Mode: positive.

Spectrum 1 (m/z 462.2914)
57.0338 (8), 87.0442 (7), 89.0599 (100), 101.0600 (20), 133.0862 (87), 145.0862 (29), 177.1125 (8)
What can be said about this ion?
Ion C19H44NO11+, likely [M+NH4]+ of C19H40O11; structure open. Class: Glycerolipids. RT = 11.6 min.
Fragment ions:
  177.1125: C8H17O4+
  145.0862: C7H13O3+
  133.0862: C6H13O3+
  101.0600: C5H9O2+
  89.0599: C4H9O2+
  87.0442: C4H7O2+
  57.0338: C3H5O+
Ranked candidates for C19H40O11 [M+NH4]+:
  OCCOCCOCCOCCOCC(O)COCCOCCOCCOCCO (in silico), p=6%
  OCCOCCOCCOCCOCCOCC(O)COCCOCCOCCO (in silico), p=5%
  not listed, p=89%

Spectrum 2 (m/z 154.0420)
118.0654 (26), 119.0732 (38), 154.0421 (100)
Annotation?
The ion is C8H9ClN+. RT = 11.6 min.
Fragment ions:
  154.0421: C8H9ClN+ (precursor)
  119.0732: C8H9N+•
  118.0654: C8H8N+ (loss of HCl)
Ranked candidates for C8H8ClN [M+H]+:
  5-chloro-2,3-dihydro-1H-indole, Clc1ccc2c(c1)CCN2, p=12%
  4-chloro-2,3-dihydro-1H-indole, Clc1cccc2c1CCN2, p=8%
  7-chloro-2,3-dihydro-1H-indole, Clc1cccc2c1NCC2, p=7%
  6-chloro-2,3-dihydro-1H-indole, Clc1ccc2c(c1)NCC2, p=3%
  not listed, p=70%

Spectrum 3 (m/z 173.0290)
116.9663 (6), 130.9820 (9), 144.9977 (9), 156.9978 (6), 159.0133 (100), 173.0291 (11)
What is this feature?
No confident match or formula. RT = 11.7 min

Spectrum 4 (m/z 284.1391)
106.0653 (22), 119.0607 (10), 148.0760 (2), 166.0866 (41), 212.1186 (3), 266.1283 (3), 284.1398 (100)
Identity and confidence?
Ion C16H18N3O2+, likely [M+H]+ of C16H17N3O2; structure open. RT = 11.7 min.
Fragment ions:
  284.1398: C16H18N3O2+ (precursor)
  266.1283: C16H16N3O+ (loss of H2O)
  212.1186: C13H14N3+ (loss of C3H4O2)
  166.0866: C9H12NO2+
  148.0760: C9H10NO+
  119.0607: C7H7N2+
  106.0653: C7H8N+
Ranked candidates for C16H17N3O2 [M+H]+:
  NC(=Nc1ccccc1)N(CCC(=O)O)c1ccccc1 (in silico), p=14%
  not listed, p=86%

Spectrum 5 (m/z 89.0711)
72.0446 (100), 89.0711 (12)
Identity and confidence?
The ion is C3H9N2O+. May be an in-source fragment. RT = 11.8 min.
Fragment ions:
  89.0711: C3H9N2O+ (precursor)
  72.0446: C3H6NO+ (loss of NH3)

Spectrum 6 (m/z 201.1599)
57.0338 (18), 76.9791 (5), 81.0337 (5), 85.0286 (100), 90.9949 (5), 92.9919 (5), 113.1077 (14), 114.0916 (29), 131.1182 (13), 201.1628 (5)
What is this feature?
Ion C10H21N2O2+, likely [M+H]+ of C10H20N2O2; structure open. RT = 12.0 min.
Fragment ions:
  131.1182: C6H15N2O+ (loss of C4H6O)
  114.0916: C6H12NO+ (loss of C4H9NO)
  113.1077: C6H13N2+ (loss of C4H8O2)
  85.0286: C4H5O2+
  81.0337: C5H5O+
  57.0338: C3H5O+

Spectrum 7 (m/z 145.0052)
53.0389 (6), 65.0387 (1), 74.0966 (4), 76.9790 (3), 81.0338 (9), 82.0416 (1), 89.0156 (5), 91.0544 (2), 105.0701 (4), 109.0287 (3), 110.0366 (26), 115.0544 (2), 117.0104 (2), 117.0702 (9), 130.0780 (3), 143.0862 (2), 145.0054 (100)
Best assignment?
The ion is C6H6ClO2+. May be an in-source fragment. RT = 12.0 min.
Fragment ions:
  145.0054: C6H6ClO2+ (precursor)
  117.0104: C5H6ClO+ (loss of CO)
  110.0366: C6H6O2+•
  109.0287: C6H5O2+ (loss of HCl)
  89.0156: C4H6Cl+ (loss of C2O2)
  81.0338: C5H5O+ (loss of CHClO)
  76.9790: C2H2ClO+ (loss of C4H4O)
  65.0387: C5H5+ (loss of CHClO2)
  53.0389: C4H5+ (loss of C2HClO2)

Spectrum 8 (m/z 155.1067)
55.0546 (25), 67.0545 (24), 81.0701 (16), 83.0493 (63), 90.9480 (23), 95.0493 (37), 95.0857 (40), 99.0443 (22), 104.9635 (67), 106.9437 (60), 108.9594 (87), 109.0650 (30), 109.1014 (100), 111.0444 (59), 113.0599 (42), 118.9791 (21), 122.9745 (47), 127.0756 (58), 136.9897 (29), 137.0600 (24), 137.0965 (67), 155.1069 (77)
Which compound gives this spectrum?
The ion is C9H15O2+. RT = 12.3 min.
Fragment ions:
  155.1069: C9H15O2+ (precursor)
  137.0965: C9H13O+ (loss of H2O)
  127.0756: C7H11O2+ (loss of C2H4)
  113.0599: C6H9O2+ (loss of C3H6)
  111.0444: C6H7O2+ (loss of C3H8)
  109.1014: C8H13+ (loss of CH2O2)
  109.0650: C7H9O+ (loss of C2H6O)
  99.0443: C5H7O2+ (loss of C4H8)
  95.0857: C7H11+ (loss of C2H4O2)
  95.0493: C6H7O+ (loss of C3H8O)
  83.0493: C5H7O+ (loss of C4H8O)
  81.0701: C6H9+ (loss of C3H6O2)
  67.0545: C5H7+ (loss of C4H8O2)
  55.0546: C4H7+
Ranked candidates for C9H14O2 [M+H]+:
  5-pentyl-3H-furan-2-one, CCCCCC1=CCC(=O)O1, p=18%
  5-butyl-2,3-dihydropyran-6-one, CCCCC1=CCCOC1=O, p=7%
  not listed, p=75%

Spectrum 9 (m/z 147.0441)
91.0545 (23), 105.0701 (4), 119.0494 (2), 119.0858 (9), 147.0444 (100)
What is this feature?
The ion is C9H7O2+. RT = 12.5 min.
Fragment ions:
  147.0444: C9H7O2+ (precursor)
  119.0494: C8H7O+ (loss of CO)
  91.0545: C7H7+ (loss of C2O2)

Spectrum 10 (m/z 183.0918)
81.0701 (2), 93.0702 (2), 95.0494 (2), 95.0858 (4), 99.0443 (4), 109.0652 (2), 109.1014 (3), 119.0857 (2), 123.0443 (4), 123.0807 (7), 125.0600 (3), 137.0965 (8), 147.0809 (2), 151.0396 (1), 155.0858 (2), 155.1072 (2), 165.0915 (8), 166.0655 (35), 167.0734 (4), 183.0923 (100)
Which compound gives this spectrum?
Ion C12H11N2+, likely [M+H]+ of C12H10N2; structure open. RT = 12.5 min.
Fragment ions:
  183.0923: C12H11N2+ (precursor)
  167.0734: C12H9N+•
  166.0655: C12H8N+ (loss of NH3)

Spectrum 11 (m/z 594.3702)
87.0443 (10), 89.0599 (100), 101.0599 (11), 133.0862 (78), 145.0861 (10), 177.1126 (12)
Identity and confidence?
Ion C25H56NO14+, likely [M+NH4]+ of C25H52O14; structure open. Class: Glycerolipids. RT = 12.5 min.
Fragment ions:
  177.1126: C8H17O4+
  145.0861: C7H13O3+
  133.0862: C6H13O3+
  101.0599: C5H9O2+
  89.0599: C4H9O2+
  87.0443: C4H7O2+
Ranked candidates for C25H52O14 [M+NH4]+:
  OCCOCCOCCOCCOCCOCCOCC(O)COCCOCCOCCOCCOCCO (in silico), p=7%
  OCCOCCOCCOCCOCCOCCOCCOCCOCCOCCOCCOCC(O)CO (in silico), p=5%
  COC(O)COCCOCCOCCOCCOCCOCCOCCOCCOCCOCCOCCO, p=4%
  OCCOCCOCCOCCOCCOCCOCCOCC(O)COCCOCCOCCOCCO (in silico), p=3%
  not listed, p=81%

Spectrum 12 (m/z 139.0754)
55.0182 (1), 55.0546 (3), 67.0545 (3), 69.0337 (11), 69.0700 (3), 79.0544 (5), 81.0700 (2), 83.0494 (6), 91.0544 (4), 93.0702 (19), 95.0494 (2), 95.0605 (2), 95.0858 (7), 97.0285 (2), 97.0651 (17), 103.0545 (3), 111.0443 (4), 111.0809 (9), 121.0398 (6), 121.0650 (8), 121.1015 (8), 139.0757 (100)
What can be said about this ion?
Ion C8H11O2+, likely [M+H]+ of C8H10O2; structure open. RT = 12.7 min.
Fragment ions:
  139.0757: C8H11O2+ (precursor)
  121.0650: C8H9O+ (loss of H2O)
  111.0809: C7H11O+ (loss of CO)
  111.0443: C6H7O2+ (loss of C2H4)
  103.0545: C8H7+ (loss of 2 H2O)
  97.0651: C6H9O+ (loss of C2H2O)
  97.0285: C5H5O2+ (loss of C3H6)
  95.0858: C7H11+ (loss of CO2)
  95.0494: C6H7O+ (loss of C2H4O)
  93.0702: C7H9+ (loss of CH2O2)
  91.0544: C7H7+ (loss of CH4O2)
  83.0494: C5H7O+ (loss of C3H4O)
  81.0700: C6H9+ (loss of C2H2O2)
  79.0544: C6H7+ (loss of C2H4O2)
  69.0700: C5H9+ (loss of C3H2O2)
  69.0337: C4H5O+ (loss of C4H6O)
  67.0545: C5H7+ (loss of C3H4O2)
  55.0546: C4H7+ (loss of C4H4O2)
  55.0182: C3H3O+ (loss of C5H8O)

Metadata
Mass spectrometer: Q Exactive HF
Preparation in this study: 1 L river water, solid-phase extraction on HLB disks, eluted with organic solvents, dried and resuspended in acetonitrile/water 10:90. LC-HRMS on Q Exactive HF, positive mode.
Sample metadata: method: LC-HRMS Q Exactive HF, positive mode; setting: river, Luxembourg monitoring; extract: solid-phase extraction (HLB disk), acetonitrile/water 10:90; material: river surface water
Dataset: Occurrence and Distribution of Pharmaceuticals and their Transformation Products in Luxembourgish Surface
